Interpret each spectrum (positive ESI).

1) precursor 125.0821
125.0821 / 999 precursor
84.0556 / 92 C3H6N3+ loss of C2H3N
83.0604 / 88 C4H7N2+ loss of CH2N2
84.0444 / 52
107.0603 / 49
97.0759 / 15
85.0399 / 11
108.0633 / 7
Result: Composition C5H9N4+; not identified further. Elutes at 701 s.

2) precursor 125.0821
125.0821 / 999 precursor
84.0555 / 87 C3H6N3+ loss of C2H3N
84.0445 / 66
83.0605 / 62 C4H7N2+ loss of CH2N2
107.0602 / 13
56.0498 / 7 C3H6N+ loss of C2H3N3
67.0016 / 6
Result: Composition C5H9N4+; not identified further. Elutes at 691 s.

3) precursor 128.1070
128.1068 / 999 precursor
88.0756 / 584 C4H10NO+ loss of C3H4
69.0701 / 410 C5H9+ loss of C2H5NO
87.0190 / 387
118.9678 / 130
59.0606 / 86
70.0653 / 84 C4H8N+ loss of C3H6O
86.0971 / 77 C5H12N+ loss of C2H2O
86.0345 / 76
59.9307 / 64
Result: Composition C7H14NO+; not identified further. Elutes at 558 s.
Possible structures for C7H13NO [M+H]+ (probability): 0.12 1-acetylpiperidine, CC(=O)N1CCCCC1; 0.88 none of these

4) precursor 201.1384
201.1382 / 999 precursor
172.0986 / 20 C11H12N2+•
186.1142 / 20 C12H14N2+•
51.0779 / 10
Result: Likely formula C13H16N2 ([M+H]+, ion C13H17N2+). Elutes at 559 s.
Possible structures (probability): 0.05 8-ethyl-2,4-dimethylquinolin-5-amine, CCc1ccc(N)c2c(C)cc(C)nc12 as [M+H]+; 0.05 8-ethyl-2,3-dimethylquinolin-5-amine, CCc1ccc(N)c2cc(C)c(C)nc12 as [M+H]+; 0.03 CCc1c(CO)[nH]c2ccc(N(C)C)cc12 as [M+H-H2O]+ (in silico); 0.87 none of these

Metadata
Acquired on: Q Exactive
Method: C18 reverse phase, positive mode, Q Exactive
Run type: blank
Study: CMI - SEED - Cecum Metabolomics
Tags: rat, cecum, SEED, CMI
